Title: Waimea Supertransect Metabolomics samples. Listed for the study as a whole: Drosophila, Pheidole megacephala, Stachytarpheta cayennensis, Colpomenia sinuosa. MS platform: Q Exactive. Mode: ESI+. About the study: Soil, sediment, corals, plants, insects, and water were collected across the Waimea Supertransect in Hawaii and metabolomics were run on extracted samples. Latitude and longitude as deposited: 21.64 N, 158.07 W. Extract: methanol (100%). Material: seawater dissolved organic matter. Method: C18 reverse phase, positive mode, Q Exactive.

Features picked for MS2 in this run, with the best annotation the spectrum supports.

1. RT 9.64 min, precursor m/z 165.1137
148.087: 100 <C8H10N3+> / 165.114: 89 <C8H13N4+ (precursor)> / 107.061: 83 <C6H7N2+> / 83.061: 66 <C4H7N2+> / 124.087: 46 <C6H10N3+>
-> Ion formula C8H13N4+; adduct and structure open.

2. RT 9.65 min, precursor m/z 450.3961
186.149: 100 <C10H20NO2+> / 168.139: 97 <C10H18NO+> / 133.102: 40 <C10H13+> / 93.071: 35 <C7H9+> / 151.112: 30 <C10H15O+> / 432.385: 10 <C28H50NO2+> / 112.076: 10 <C6H10NO+> / 95.086: 10 <C7H11+> / 123.117: 9 <C9H15+> / 154.123: 8 <C9H16NO+> / 107.086: 8 <C8H11+> / 81.071: 8 <C6H9+> / 91.055: 7 <C7H7+> / 169.123: 6 <C10H17O2+> / 109.101: 6 <C8H13+> / 105.070: 6 <C8H9+> / 130.086: 5 <C6H12NO2+> / 111.081: 4 <C7H11O+>
-> C28H52NO3+; most likely C28H51NO3 as [M+H]+. No structure assigned.

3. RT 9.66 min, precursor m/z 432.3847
168.139: 100 <C10H18NO+> / 93.070: 92 <C7H9+> / 133.101: 71 <C10H13+> / 282.279: 57 <C18H36NO+> / 432.385: 53 <C28H50NO2+ (precursor)> / 151.112: 36 <C10H15O+> / 119.086: 21 <C9H11+> / 150.128: 20 <C10H16N+> / 110.097: 18 <C7H12N+> / 107.086: 18 <C8H11+> / 81.071: 13 <C6H9+> / 109.102: 13 <C8H13+> / 91.055: 11 <C7H7+> / 247.243: 11 <C18H31+> / 265.253: 10 <C18H33O+> / 135.117: 10 <C10H15+> / 95.086: 10 <C7H11+> / 170.154: 10 <C10H20NO+>
-> C28H50NO2+; most likely C28H49NO2 as [M+H]+. No structure assigned.

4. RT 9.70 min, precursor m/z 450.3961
186.149: 100 <C10H20NO2+> / 154.123: 54 <C9H16NO+> / 168.138: 14 <C10H18NO+> / 109.102: 9 <C8H13+> / 133.101: 6 <C10H13+> / 93.071: 5 <C7H9+> / 112.076: 5 <C6H10NO+> / 450.395: 5 <C28H52NO3+ (precursor)> / 95.086: 5 <C7H11+> / 137.096: 5 <C9H13O+> / 151.112: 4 <C10H15O+> / 119.086: 3 / 91.055: 3
-> Ion formula C28H52NO3+; adduct and structure open.

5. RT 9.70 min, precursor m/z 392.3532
154.123: 100 <C9H16NO+> / 256.264: 66 <C16H34NO+> / 93.070: 54 <C7H9+> / 128.107: 48 <C7H14NO+> / 119.086: 35 <C9H11+> / 136.112: 29 <C9H14N+> / 95.086: 22 <C7H11+> / 392.353: 16 <C25H46NO2+ (precursor)> / 137.096: 15 <C9H13O+> / 110.097: 15 <C7H12N+> / 109.102: 12 <C8H13+> / 149.024: 11 / 111.081: 9 <C7H11O+> / 282.279: 8 <C18H36NO+> / 91.055: 8 <C7H7+> / 150.027: 6 / 81.071: 5 <C6H9+> / 95.049: 3
-> Ion formula C25H46NO2+; adduct and structure open.

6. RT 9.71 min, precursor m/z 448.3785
166.123: 100 <C10H16NO+> / 149.096: 56 <C10H13O+> / 148.112: 33 <C10H14N+> / 109.065: 26 <C7H9O+> / 107.086: 24 <C8H11+> / 131.086: 18 <C10H11+> / 282.279: 14 <C18H36NO+> / 167.106: 13 <C10H15O2+> / 121.102: 11 <C9H13+> / 81.071: 11 <C6H9+> / 108.081: 10 <C7H10N+> / 186.149: 8 <C10H20NO2+> / 84.082: 8 <C5H10N+> / 430.369: 7 <C28H48NO2+> / 186.185: 7 <C11H24NO+> / 79.055: 6 <C6H7+> / 93.070: 5 <C7H9+> / 154.123: 5 <C9H16NO+>
-> Ion formula C28H50NO3+; adduct and structure open.

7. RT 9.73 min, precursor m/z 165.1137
148.087: 100 <C8H10N3+> / 165.114: 100 <C8H13N4+ (precursor)> / 83.061: 76 <C4H7N2+> / 107.061: 70 <C6H7N2+> / 124.087: 54 <C6H10N3+> / 123.092: 3
-> Ion formula C8H13N4+; adduct and structure open.

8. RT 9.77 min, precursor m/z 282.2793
282.279: 100 <C18H36NO+ (precursor)> / 83.086: 51 <C6H11+> / 97.102: 43 <C7H13+> / 247.242: 36 <C18H31+> / 265.253: 34 <C18H33O+> / 135.117: 30 <C10H15+> / 95.086: 28 <C7H11+> / 121.102: 28 <C9H13+> / 81.071: 28 <C6H9+> / 111.117: 25 <C8H15+> / 114.092: 23 <C6H12NO+> / 149.133: 19 <C11H17+> / 109.102: 18 <C8H13+> / 111.081: 16 <C7H11O+> / 93.070: 15 <C7H9+> / 100.076: 13 <C5H10NO+> / 97.065: 12 <C6H9O+> / 107.086: 12 <C8H11+>
-> Ion formula C18H36NO+; adduct and structure open. Class: Fatty Acyls.

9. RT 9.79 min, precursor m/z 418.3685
154.123: 100 <C9H16NO+> / 93.070: 45 <C7H9+> / 119.086: 31 <C9H11+> / 136.112: 29 <C9H14N+> / 95.086: 20 <C7H11+> / 137.096: 19 <C9H13O+> / 91.055: 14 <C7H7+> / 282.279: 12 <C18H36NO+> / 418.368: 12 <C27H48NO2+ (precursor)> / 109.102: 11 <C8H13+> / 110.097: 7 <C7H12N+> / 111.081: 6 <C7H11O+> / 81.071: 4 <C6H9+> / 83.086: 4 / 247.242: 3 / 265.253: 3 / 97.102: 3
-> Ion formula probably C27H48NO2+.

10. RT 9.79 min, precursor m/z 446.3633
165.091: 100 <C10H13O2+> / 150.092: 55 <C9H12NO+> / 446.361: 40 <C28H48NO3+ (precursor)> / 133.065: 18 <C9H9O+> / 132.081: 12 <C9H10N+> / 164.107: 8 <C10H14NO+> / 105.070: 8 <C8H9+> / 182.117: 4
-> Ion formula C28H48NO3+; adduct and structure open.

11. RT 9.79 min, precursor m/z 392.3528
154.123: 100 <C9H16NO+> / 256.264: 60 <C16H34NO+> / 93.071: 42 <C7H9+> / 136.112: 29 <C9H14N+> / 119.086: 27 <C9H11+> / 137.096: 15 <C9H13O+> / 95.086: 15 <C7H11+> / 91.055: 13 <C7H7+> / 109.102: 8 <C8H13+> / 110.097: 7 <C7H12N+> / 392.353: 6 <C25H46NO2+ (precursor)> / 111.081: 4 <C7H11O+>
-> Ion formula C25H46NO2+; adduct and structure open.

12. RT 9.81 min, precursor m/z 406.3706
142.123: 100 <C8H16NO+> / 124.113: 21 <C8H14N+> / 107.086: 19 <C8H11+> / 98.097: 15 <C6H12N+> / 256.264: 14 <C16H34NO+> / 125.096: 13 <C8H13O+> / 81.070: 11 <C6H9+> / 151.112: 9 <C10H15O+> / 79.055: 8 <C6H7+> / 93.071: 7 <C7H9+> / 133.101: 5 <C10H13+> / 406.370: 5 <C26H48NO2+ (precursor)> / 168.139: 5 <C10H18NO+> / 360.324: 5 / 150.128: 4 <C10H16N+> / 97.102: 4
-> Ion formula C26H48NO2+; adduct and structure open.

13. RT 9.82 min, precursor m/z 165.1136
148.087: 100 <C8H10N3+> / 165.114: 97 <C8H13N4+ (precursor)> / 83.061: 74 <C4H7N2+> / 107.061: 74 <C6H7N2+> / 124.087: 52 <C6H10N3+>
-> Ion formula C8H13N4+; adduct and structure open.

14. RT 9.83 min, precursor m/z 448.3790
186.149: 100 <C10H20NO2+> / 154.123: 56 <C9H16NO+> / 448.379: 23 <C28H50NO3+ (precursor)> / 109.102: 12 <C8H13+> / 416.353: 7 <C27H46NO2+> / 95.086: 7 <C7H11+> / 156.138: 7 <C9H18NO+> / 398.342: 6 <C27H44NO+> / 81.071: 5 <C6H9+> / 137.096: 4 / 119.086: 4 / 166.123: 4 / 107.086: 3 / 93.071: 3
-> Ion formula probably C28H50NO3+.

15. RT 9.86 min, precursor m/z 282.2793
282.279: 100 <C18H36NO+ (precursor)> / 97.102: 54 <C7H13+> / 83.086: 50 <C6H11+> / 247.242: 41 <C18H31+> / 265.253: 39 <C18H33O+> / 95.086: 39 <C7H11+> / 81.071: 35 <C6H9+> / 135.117: 32 <C10H15+> / 121.102: 31 <C9H13+> / 149.133: 25 <C11H17+> / 111.117: 24 <C8H15+> / 109.102: 22 <C8H13+> / 114.092: 20 <C6H12NO+> / 100.076: 19 <C5H10NO+> / 111.081: 18 <C7H11O+> / 93.071: 17 <C7H9+> / 97.065: 17 <C6H9O+> / 107.086: 14 <C8H11+>
-> FA 18:1 amide, C18H35NO, [M+H]+ (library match). The chain is known only by its carbons and double bonds. Belongs to fatty acid amide.

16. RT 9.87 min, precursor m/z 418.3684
154.123: 100 <C9H16NO+> / 93.071: 41 <C7H9+> / 136.112: 30 <C9H14N+> / 119.086: 29 <C9H11+> / 95.086: 18 <C7H11+> / 137.096: 16 <C9H13O+> / 91.055: 13 <C7H7+> / 282.279: 11 <C18H36NO+> / 418.368: 10 <C27H48NO2+ (precursor)> / 109.102: 10 <C8H13+> / 110.097: 7 <C7H12N+> / 111.081: 5 <C7H11O+> / 81.071: 5 <C6H9+> / 83.086: 3 / 247.242: 3 / 265.253: 3
-> Ion formula probably C27H48NO2+.

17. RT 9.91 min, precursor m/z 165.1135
165.114: 100 <C8H13N4+ (precursor)> / 148.087: 100 <C8H10N3+> / 83.061: 82 <C4H7N2+> / 107.061: 69 <C6H7N2+> / 124.087: 59 <C6H10N3+>
-> Ion formula C8H13N4+; adduct and structure open.

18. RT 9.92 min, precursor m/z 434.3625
110.097: 100 <C7H12N+> / 93.071: 24 <C7H9+> / 374.342: 13 <C25H44NO+> / 152.107: 6 <C9H14NO+> / 87.045: 4 <C4H7O2+> / 282.280: 4 / 131.070: 3 / 91.055: 3 / 153.091: 3
-> Ion formula C27H48NO3+; adduct and structure open.

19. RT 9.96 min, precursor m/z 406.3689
93.071: 100 <C7H9+> / 133.102: 86 <C10H13+> / 256.264: 54 <C16H34NO+> / 168.138: 49 <C10H18NO+> / 151.112: 43 <C10H15O+> / 142.123: 38 <C8H16NO+> / 110.097: 29 <C7H12N+> / 125.096: 18 <C8H13O+> / 150.128: 14 <C10H16N+> / 124.113: 13 <C8H14N+> / 406.369: 10 <C26H48NO2+ (precursor)> / 107.086: 8 <C8H11+> / 91.055: 8 <C7H7+> / 81.071: 8 <C6H9+> / 360.323: 5 / 105.070: 5 <C8H9+> / 109.102: 5 <C8H13+> / 144.139: 4 <C8H18NO+>
-> Ion formula C26H48NO2+; adduct and structure open.

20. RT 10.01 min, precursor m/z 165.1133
165.114: 100 <C8H13N4+ (precursor)> / 148.087: 94 <C8H10N3+> / 83.061: 67 <C4H7N2+> / 107.061: 64 <C6H7N2+> / 124.087: 48 <C6H10N3+> / 122.072: 6 <C6H8N3+> / 123.092: 4 / 123.067: 3
-> Ion formula C8H13N4+; adduct and structure open.

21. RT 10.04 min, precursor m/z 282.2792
282.279: 100 <C18H36NO+ (precursor)> / 97.102: 58 <C7H13+> / 83.086: 49 <C6H11+> / 247.242: 44 <C18H31+> / 265.253: 34 <C18H33O+> / 95.086: 33 <C7H11+> / 135.117: 29 <C10H15+> / 81.071: 28 <C6H9+> / 121.102: 26 <C9H13+> / 111.117: 25 <C8H15+> / 149.133: 22 <C11H17+> / 100.076: 19 <C5H10NO+> / 109.102: 19 <C8H13+> / 114.092: 19 <C6H12NO+> / 107.086: 18 <C8H11+> / 97.065: 17 <C6H9O+> / 163.149: 14 / 125.096: 14 <C8H13O+>
-> Ion formula C18H36NO+; adduct and structure open. Class: Fatty Acyls.

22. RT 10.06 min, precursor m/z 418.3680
154.123: 100 <C9H16NO+> / 93.071: 39 <C7H9+> / 119.086: 32 <C9H11+> / 136.112: 31 <C9H14N+> / 95.086: 21 <C7H11+> / 137.096: 19 <C9H13O+> / 418.369: 17 <C27H48NO2+ (precursor)> / 282.279: 13 <C18H36NO+> / 91.055: 13 <C7H7+> / 109.102: 12 <C8H13+> / 110.097: 8 <C7H12N+> / 81.071: 5 <C6H9+> / 111.081: 5 <C7H11O+> / 83.086: 4 / 247.242: 3 / 97.102: 3
-> Ion formula probably C27H48NO2+.

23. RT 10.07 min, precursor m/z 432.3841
93.070: 100 <C7H9+> / 133.101: 81 <C10H13+> / 168.139: 53 <C10H18NO+> / 151.112: 47 <C10H15O+> / 110.097: 22 <C7H12N+> / 150.128: 15 <C10H16N+> / 282.279: 13 <C18H36NO+> / 432.384: 10 <C28H50NO2+ (precursor)> / 91.055: 9 <C7H7+> / 105.070: 8 <C8H9+> / 81.071: 7 <C6H9+> / 107.086: 7 <C8H11+> / 109.102: 5 <C8H13+> / 125.096: 5 <C8H13O+> / 95.086: 4 / 247.242: 4 / 97.102: 4 / 265.253: 3
-> Ion formula C28H50NO2+; adduct and structure open.

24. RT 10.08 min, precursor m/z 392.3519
128.107: 100 <C7H14NO+> / 110.097: 19 <C7H12N+> / 93.071: 14 <C7H9+> / 111.081: 11 <C7H11O+> / 154.123: 8 <C9H16NO+> / 392.354: 6 <C25H46NO2+ (precursor)> / 149.024: 3 / 150.027: 3 / 256.265: 3
-> Ion formula C25H46NO2+; adduct and structure open.

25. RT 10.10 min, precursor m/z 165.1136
165.114: 100 <C8H13N4+ (precursor)> / 148.087: 91 <C8H10N3+> / 83.061: 80 <C4H7N2+> / 107.061: 56 <C6H7N2+> / 124.087: 49 <C6H10N3+> / 122.072: 5 <C6H8N3+> / 123.092: 4 <C7H11N2+> / 123.067: 3
-> Ion formula C8H13N4+; adduct and structure open.

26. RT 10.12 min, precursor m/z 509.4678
133.101: 100 <C10H13+> / 93.070: 96 <C7H9+> / 151.112: 84 <C10H15O+> / 168.139: 59 <C10H18NO+> / 432.384: 27 <C28H50NO2+> / 282.279: 24 <C18H36NO+> / 110.097: 17 <C7H12N+> / 150.128: 12 <C10H16N+> / 91.055: 7 <C7H7+> / 125.096: 6 <C8H13O+> / 107.086: 6 <C8H11+> / 105.070: 6 <C8H9+> / 81.071: 6 <C6H9+> / 109.102: 5 <C8H13+> / 247.244: 4 <C18H31+> / 265.254: 4 <C18H33O+> / 83.086: 4 / 196.170: 3
-> Ion formula C31H61N2O3+; adduct and structure open. Another ion of the same compound would help confirm this.

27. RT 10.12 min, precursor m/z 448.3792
166.123: 100 <C10H16NO+> / 149.096: 88 <C10H13O+> / 184.133: 82 <C10H18NO2+> / 167.107: 53 <C10H15O2+> / 107.086: 38 <C8H11+> / 121.102: 26 <C9H13+> / 109.065: 18 <C7H9O+> / 164.107: 14 <C10H14NO+> / 93.071: 10 <C7H9+> / 81.071: 10 <C6H9+> / 139.112: 8 <C9H15O+> / 131.086: 8 <C10H11+> / 105.070: 8 <C8H9+> / 95.086: 8 <C7H11+> / 282.279: 7 / 135.080: 7 <C9H11O+> / 114.092: 5 <C6H12NO+> / 152.107: 4 <C9H14NO+>
-> Ion formula C28H50NO3+; adduct and structure open.

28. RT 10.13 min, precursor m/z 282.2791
282.279: 100 <C18H36NO+ (precursor)> / 97.102: 55 <C7H13+> / 83.086: 54 <C6H11+> / 247.242: 44 <C18H31+> / 265.253: 40 <C18H33O+> / 95.086: 39 <C7H11+> / 135.117: 33 <C10H15+> / 81.071: 29 <C6H9+> / 121.102: 24 <C9H13+> / 111.117: 23 <C8H15+> / 109.102: 22 <C8H13+> / 114.092: 22 <C6H12NO+> / 149.133: 20 <C11H17+> / 111.081: 18 <C7H11O+> / 100.076: 17 <C5H10NO+> / 97.065: 17 <C6H9O+> / 93.070: 15 <C7H9+> / 107.086: 15 <C8H11+>
-> Ion formula C18H36NO+; adduct and structure open. Class: Fatty Acyls.

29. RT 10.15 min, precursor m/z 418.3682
154.123: 100 <C9H16NO+> / 136.112: 30 <C9H14N+> / 119.086: 29 <C9H11+> / 93.070: 26 <C7H9+> / 137.096: 18 <C9H13O+> / 95.086: 15 <C7H11+> / 91.055: 10 <C7H7+> / 418.368: 9 <C27H48NO2+ (precursor)> / 109.102: 8 <C8H13+> / 282.279: 8 <C18H36NO+> / 85.066: 7 <C5H9O+> / 81.070: 5 <C6H9+> / 156.175: 5 <C10H22N+> / 110.097: 5 <C7H12N+> / 79.055: 3
-> Ion formula probably C27H48NO2+.
